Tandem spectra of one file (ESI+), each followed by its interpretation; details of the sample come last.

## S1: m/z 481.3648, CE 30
63.886:22 76.039:51[C2H6NO2+] 158.081:39 175.148:27 180.103:179[C10H14NO2+] 201.164:37 215.180:36 242.885:24 321.258:42[C24H33+] 339.269:160[C24H35O+] 414.301:999[C26H40NO3+ (CH9NO2 lost)] 414.350:27 432.312:269[C26H42NO4+ (CH7NO lost)] 481.366:37[C27H49N2O5+ (precursor)]
-> Ion formula C27H49N2O5+; adduct and structure open. Class: Steroids and steroid derivatives. It comes off at 4.9 min.

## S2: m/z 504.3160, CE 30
97.102:59[C7H13+] 107.086:57[C8H11+] 126.022:287[C2H8NO3S+] 145.102:136[C11H13+] 159.117:123[C12H15+] 199.149:69[C15H19+] 213.164:95[C16H21+] 227.180:81[C17H23+] 241.196:97[C18H25+] 250.111:96[C10H20NO4S+] 253.196:106[C19H25+] 255.211:66[C19H27+] 379.300:322[C27H39O+] 504.315:999[C29H46NO4S+ (precursor)]
-> Level 4: C29H46NO4S+. It comes off at 5.7 min.

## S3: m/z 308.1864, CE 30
60.081:46[C3H10N+] 85.029:999[C4H5O2+] 123.044:29 144.102:21 147.081:235[C10H11O+] 165.092:197[C10H13O2+] 249.113:383[C14H17O4+ (C3H9N lost)] 308.186:594[C17H26NO4+ (precursor)]
-> Ion formula C17H26NO4+; adduct and structure open. It comes off at 5.1 min.

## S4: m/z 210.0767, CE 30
95.050:24 141.001:49 150.055:773[C8H8NO2+ (C2H4O2 lost)] 192.066:360[C10H10NO3+ (H2O lost)] 210.077:999[C10H12NO4+ (precursor)]
-> Tentative composition C10H12NO4+. It comes off at 5.1 min.

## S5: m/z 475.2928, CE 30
70.065:596[C4H8N+] 72.081:116[C4H10N+] 120.081:170[C8H10N+] 219.150:103[C13H19N2O+] 229.155:999[C11H21N2O3+] 247.145:46[C14H19N2O2+] 376.222:22
-> Ion formula C25H39N4O5+; adduct and structure open. It comes off at 5.8 min.

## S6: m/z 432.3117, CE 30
76.039:380[C2H6NO2+] 135.117:117[C10H15+] 147.117:102[C11H15+] 149.133:137[C11H17+] 158.082:236[C7H12NO3+] 161.133:148[C12H17+] 175.149:180[C13H19+] 177.128:100[C12H17O+] 189.164:111[C14H21+] 201.164:230[C15H21+] 215.180:165[C16H23+] 321.258:318[C24H33+] 339.269:456[C24H35O+ (C2H7NO3 lost)] 414.301:999[C26H40NO3+ (H2O lost)]
-> Ion formula C26H42NO4+; adduct and structure open. Class: Steroids and steroid derivatives. Possibly formed in the source. It comes off at 4.9 min.

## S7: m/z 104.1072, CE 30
58.065:17[C3H8N+ dimethyliminium] 59.073:5 60.081:254[C3H10N+ protonated trimethylamine] 104.107:999[C5H14NO+ (precursor)]
-> Best structure, with high confidence: Choline, C[N+](C)(C)CCO (C5H14NO, [M]+). It comes off at 5.4 min.
Candidates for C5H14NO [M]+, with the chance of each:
- Choline, C[N+](C)(C)CCO, p=0.93
- not listed, p=0.07

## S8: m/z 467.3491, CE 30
76.040:100[C2H6NO2+] 158.081:72[C7H12NO3+] 161.133:31 175.148:23 201.164:59[C15H21+] 215.179:29 321.259:104[C24H33+] 339.269:182[C24H35O+] 414.238:23 414.301:999[C26H40NO3+ (2 H2O + NH3 lost)] 432.311:196[C26H42NO4+ (H2O + NH3 lost)]
-> Ion formula C26H47N2O5+; adduct and structure open. Class: Steroids and steroid derivatives. It comes off at 4.9 min.

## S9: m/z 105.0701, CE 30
79.054:171[C6H7+ (C2H2 lost)] 95.049:79 103.055:78 105.070:999[C8H9+ (precursor)]
-> Ion formula C8H9+; adduct and structure open. It comes off at 4.9 min.

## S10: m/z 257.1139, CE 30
82.065:27[C5H8N+] 97.028:9 108.045:96[C6H6NO+] 115.039:8 125.071:350[C6H9N2O+] 126.079:8 133.050:7 149.024:30[C8H5O3+] 197.184:22 197.205:13 240.087:322[C11H14NO5+ (NH3 lost)] 257.114:999[C11H17N2O5+ (precursor)]
-> Ion C11H17N2O5+, likely [M+H]+ of C11H16N2O5; structure open. It comes off at 4.8 min.
Candidates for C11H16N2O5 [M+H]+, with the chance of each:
- 1-(beta-Ribofuranosyl)-1,4-dihydronicotinamide, NC(=O)C1=CN(C2OC(CO)C(O)C2O)C=CC1, p=0.48
- NC(=O)C1=CN(C2(O)COC(CO)C2O)C=CC1, p=0.03
- not listed, p=0.49

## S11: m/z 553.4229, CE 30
76.039:24 145.102:24 159.118:30 200.128:63[C10H18NO3+] 213.164:28 227.180:57[C17H23+] 241.194:28 253.195:94[C19H25+] 379.300:270 454.332:999[C29H44NO3+ (C2H13NO3 lost)] 472.271:23 472.343:480[C29H46NO4+ (C2H11NO2 lost)] 490.353:55[C29H48NO5+ (C2H9NO lost)] 553.421:43[C31H57N2O6+ (precursor)]
-> Ion C31H57N2O6+, likely [M+NH4]+ of C31H53NO6; structure open. Class: Steroids and steroid derivatives. It comes off at 5.2 min.

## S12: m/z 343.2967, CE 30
240.233:999[C15H30NO+]
-> Ion formula C19H39N2O3+; adduct and structure open. It comes off at 5.2 min.

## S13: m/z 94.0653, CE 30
53.039:5[C4H5+ (C2H3N lost)] 67.055:8[C5H7+ (HCN lost)] 79.042:7[C5H5N+•] 94.065:999[C6H8N+ (precursor)]
-> Ion formula C6H8N+; adduct and structure open. Class: Pyridines and derivatives. It comes off at 4.8 min.

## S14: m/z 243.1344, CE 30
84.045:675[C4H6NO+] 86.097:999[C5H12N+] 112.090:21 129.066:114[C5H9N2O2+] 132.102:846[C6H14NO2+] 141.066:37 197.129:899[C10H17N2O2+ (CH2O2 lost)] 225.124:27 243.134:237[C11H19N2O4+ (precursor)]
-> Ion C11H19N2O4+, likely [M+H]+ of C11H18N2O4; structure open. Class: Carboxylic acids and derivatives. It comes off at 5.4 min.
Candidates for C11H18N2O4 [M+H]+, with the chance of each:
- 3-(5-butan-2-yl-3,6-dioxopiperazin-2-yl)propanoic acid, CCC(C)C1NC(=O)C(CCC(=O)O)NC1=O, p=0.07
- PyroglutamylIsoleucine, CCC(C)C(NC(=O)C1CCC(=O)N1)C(=O)O, p=0.06
- Pyroglutamylleucine, CC(C)CC(NC(=O)C1CCC(=O)N1)C(=O)O, p=0.05
- not listed, p=0.82

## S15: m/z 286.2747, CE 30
56.050:64[C3H6N+] 57.070:29 67.054:35 69.070:35 81.070:45[C6H9+] 83.086:39 93.070:26 95.086:43[C7H11+] 238.253:136[C16H32N+ (CH4O2 lost)] 250.254:90[C17H32N+ (2 H2O lost)] 268.264:999[C17H34NO+ (H2O lost)]
-> Ion formula C17H36NO2+; adduct and structure open. Class: Organooxygen compounds. It comes off at 4.8 min.

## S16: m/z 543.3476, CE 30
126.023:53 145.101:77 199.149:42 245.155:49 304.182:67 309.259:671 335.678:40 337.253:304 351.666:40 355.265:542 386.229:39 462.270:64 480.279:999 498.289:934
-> Not annotated. It comes off at 5.2 min.

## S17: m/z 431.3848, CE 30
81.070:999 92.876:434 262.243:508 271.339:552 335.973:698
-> Unassigned. It comes off at 5.4 min.

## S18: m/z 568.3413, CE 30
60.081:22 86.097:114[C5H12N+] 125.000:40[C2H6O4P+] 184.074:999[C5H15NO4P+] 196.876:21 568.343:27[C30H51NO7P+ (precursor)]
-> Ion formula C30H51NO7P+; adduct and structure open. Class: Glycerophospholipids. It comes off at 5.4 min.

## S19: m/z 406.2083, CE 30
71.095:34 85.029:117[C4H5O2+] 85.065:458[C5H9O+] 131.086:128[C10H11+] 145.101:31[C11H13+] 149.097:183[C10H13O+] 163.112:112[C11H15O+] 167.107:147[C10H15O2+] 191.108:334[C12H15O2+] 197.193:214 209.118:603[C12H17O3+] 227.105:63 227.129:999[C12H19O4+] 304.181:53
-> [M+NH4]+ of 12:4+3O fatty acyl hexoside (C18H28O9); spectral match. O=C(O)CC1CCC(=O)C1CC=CCCOC1OC(CO)C(O)C(O)C1O Stereochemistry is not determined. (Fatty Acyls). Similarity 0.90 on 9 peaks. It comes off at 5.8 min.

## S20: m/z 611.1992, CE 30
71.049:264[C4H7O+] 85.029:297[C4H5O2+] 129.055:105[C6H9O3+] 153.019:112[C7H5O4+] 171.029:61[C7H7O5+] 177.055:146[C10H9O3+] 195.030:117[C9H7O5+] 219.029:47[C11H7O5+] 245.045:40[C13H9O5+] 263.056:112[C13H11O6+] 303.087:999[C16H15O6+] 345.098:53[C18H17O7+] 369.097:41 413.125:55[C22H21O8+]
-> Neutral formula C28H34O15 ([M+H]+); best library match Neohesperidin, SMILES COc1ccc(C2CC(=O)c3c(O)cc(OC4OC(CO)C(O)C(O)C4OC4OC(C)C(O)C(O)C4O)cc3O2)cc1O. Alternative with the same formula: Hesperidin (COc1ccc(C2CC(=O)c3c(O)cc(OC4OC(COC5OC(C)C(O)C(O)C5O)C(O)C(O)C4O)cc3O2)cc1O). Belongs to Flavonoids. It comes off at 5.7 min.

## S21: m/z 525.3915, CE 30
76.039:28 169.934:28 196.877:129 200.130:28 213.165:34 227.178:40 241.196:47[C18H25+] 253.196:51[C19H25+] 304.189:29 351.730:28 379.300:233[C27H39O+] 449.243:29 454.334:999[C29H44NO3+ (H9NO3 lost)] 472.343:428[C29H46NO4+ (2 H2O + NH3 lost)]
-> Ion C29H53N2O6+, likely [M+NH4]+ of C29H49NO6; structure open. Class: Steroids and steroid derivatives. It comes off at 5.2 min.
Candidates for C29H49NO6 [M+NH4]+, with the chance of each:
- CC(CCCC(C)C1CCC2C3C(O)CC4CC(O)CCC4(C)C3CC(O)C12C)C(=O)NCC(=O)O (in silico), p=0.16
- not listed, p=0.84

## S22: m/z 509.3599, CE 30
139.011:35 209.132:49[C16H17+] 231.052:36 243.138:170[C16H19O2+] 307.243:233 317.228:49 335.238:405 353.248:607 371.263:110 389.270:57[C24H37O4+] 410.267:143[C23H38O6+•] 428.279:294 446.291:864[C26H40NO5+ (C2H9NO lost)] 464.302:999[C26H42NO6+ (C2H7N lost)]
-> Ion C28H49N2O6+, likely [M+NH4]+ of C28H45NO6; structure open. It comes off at 5.7 min.
Candidates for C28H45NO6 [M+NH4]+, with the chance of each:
- CC(CCC(=O)NCCCC(=O)O)C1CCC2C3C(O)CC4CC(O)CCC4(C)C3CC(=O)C12C (in silico), p=0.19
- not listed, p=0.81

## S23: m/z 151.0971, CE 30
69.992:32 76.076:199 89.060:999[C4H9O2+ (C2H6O2 lost)]
-> Ion formula C6H15O4+; adduct and structure open. It comes off at 5.7 min.
Candidates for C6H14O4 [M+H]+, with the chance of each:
- Triethylene glycol, OCCOCCOCCO, p=0.14
- not listed, p=0.86

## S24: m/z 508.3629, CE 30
59.061:303 76.040:58[C2H6NO2+] 97.102:57[C7H13+] 145.102:69[C11H13+] 159.118:88[C12H15+] 213.165:66[C16H21+] 227.180:91[C17H23+] 241.196:74[C18H25+] 253.196:139[C19H25+] 255.212:64[C19H27+] 281.228:49 379.301:339[C27H39O+] 454.333:999[C29H44NO3+ (3 H2O lost)] 472.343:186[C29H46NO4+ (2 H2O lost)]
-> Ion C29H50NO6+, likely [M+H]+ of C29H49NO6; structure open. It comes off at 5.2 min.
Candidates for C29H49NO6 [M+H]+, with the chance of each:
- CC(CCCC(C)C1CCC2C3C(O)CC4CC(O)CCC4(C)C3CC(O)C12C)C(=O)NCC(=O)O (in silico), p=0.12
- not listed, p=0.88

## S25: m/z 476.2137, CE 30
57.034:92[C3H5O+] 69.034:371[C4H5O+] 85.029:291[C4H5O2+] 87.044:500[C4H7O2+] 97.029:534[C5H5O2+] 115.039:944[C5H7O3+] 133.050:999[C5H9O4+] 137.059:54[C8H9O2+] 145.050:69[C6H9O4+] 150.077:93[C5H12NO4+] 165.091:390[C10H13O2+] 167.007:51 304.182:82 370.411:48
-> Ion C21H34NO11+, likely [M+NH4]+ of C21H30O11; structure open. It comes off at 5.2 min.
Candidates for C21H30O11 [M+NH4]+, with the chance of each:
- 2-Methoxy-4-allylphenyl 6-O-apio-furanosyl-glucopyranoside, C=CCc1ccc(OC2OC(COC3OCC(O)(CO)C3O)C(O)C(O)C2O)c(OC)c1, p=0.50
- Gein, C=CCc1ccc(OC2OC(COC3OCC(O)C(O)C3O)C(O)C(O)C2O)c(OC)c1, p=0.04
- not listed, p=0.46

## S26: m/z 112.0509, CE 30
69.045:56[C3H5N2+ (HNCO lost)] 95.024:127[C4H3N2O+ (NH3 lost)] 112.051:999[C4H6N3O+ (precursor)]
-> Ion C4H6N3O+, likely [M+H]+ of C4H5N3O; structure open. It comes off at 5.3 min.
Candidates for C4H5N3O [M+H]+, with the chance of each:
- Cytosine, N=c1ccnc(O)[nH]1, p=0.26
- 4-methanimidoyl-1,3-dihydroimidazol-2-one, N=Cc1c[nH]c(=O)[nH]1, p=0.03
- not listed, p=0.71

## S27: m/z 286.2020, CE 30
60.081:140[C3H10N+] 85.029:999[C4H5O2+] 97.102:52[C7H13+] 227.129:160[C12H19O4+ (C3H9N lost)] 268.264:51 286.202:679[C15H28NO4+ (precursor)]
-> [M+H]+ of CAR 8:1, C15H27NO4 (rule-based lipid annotation). It comes off at 5.0 min.

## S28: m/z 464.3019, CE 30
76.039:133[C2H6NO2+] 199.149:84[C15H19+] 209.133:141[C16H17+] 227.144:227[C16H19O+] 235.148:145[C18H19+] 253.160:148[C18H21O+] 307.244:96[C23H31+] 317.227:357[C24H29+] 335.238:999[C24H31O+] 353.249:374[C24H33O2+] 371.258:104 410.270:364[C26H36NO3+ (3 H2O lost)] 428.281:500[C26H38NO4+ (2 H2O lost)] 446.291:380[C26H40NO5+ (H2O lost)]
-> Level 3: related to the [M+H]+ ion of glycocholic acid, CC(CCC(=O)NCC(=O)O)C1CCC2C3C(O)CC4CC(O)CCC4(C)C3CC(O)C12C, with -H2 (-2.0157 Da). Likely C26H41NO6, observed as [M+H]+. The formula is firmer than the structure. Co-elutes with S22, which gives this ion as a fragment: possibly formed in the source. It comes off at 5.8 min.

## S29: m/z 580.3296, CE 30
89.060:56 133.086:27 148.004:999 400.301:25 526.297:572 544.308:292 562.319:261[C29H49NNaO6S+ (H2O lost)] 580.329:155[C29H51NNaO7S+ (precursor)]
-> Ion C29H51NNaO7S+, likely [M+Na]+ of C29H51NO7S; structure open. Class: Steroids and steroid derivatives. It comes off at 5.7 min.
Candidates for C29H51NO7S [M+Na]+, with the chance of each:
- CC(CCCC(C)C1CCC2C3C(O)CC4CC(O)CCC4(C)C3CC(O)C12C)C(=O)NCCS(=O)(=O)O, p=0.30
- not listed, p=0.70

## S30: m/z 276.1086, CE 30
103.039:87[C4H7O3+] 111.044:724[C6H7O2+] 125.060:166[C7H9O2+] 149.060:258[C9H9O2+] 153.055:156[C8H9O3+] 177.055:188[C10H9O3+ (CH9NO4 lost)] 181.050:230[C9H9O4+ (C2H9NO3 lost)] 195.065:188[C10H11O4+ (CH7NO3 lost)] 199.060:87[C9H11O5+ (C2H7NO2 lost)] 205.049:180 223.061:519[C11H11O5+ (2 H2O + NH3 lost)] 241.072:962[C11H13O6+ (H2O + NH3 lost)] 259.082:999[C11H15O7+ (NH3 lost)] 276.108:181[C11H18NO7+ (precursor)]
-> Ion formula C11H18NO7+; adduct and structure open. It comes off at 5.0 min.

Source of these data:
Organism or sample type: Homo sapiens
MS platform: Thermo Q Exactive Plus Orbitrap
Study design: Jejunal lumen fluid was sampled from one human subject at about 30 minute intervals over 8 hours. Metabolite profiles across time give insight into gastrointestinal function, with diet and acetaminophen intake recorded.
This injection: time: time point 6; method: HILIC, positive mode; material: jejunum lumen supernatant; factor: Time point 6
Project: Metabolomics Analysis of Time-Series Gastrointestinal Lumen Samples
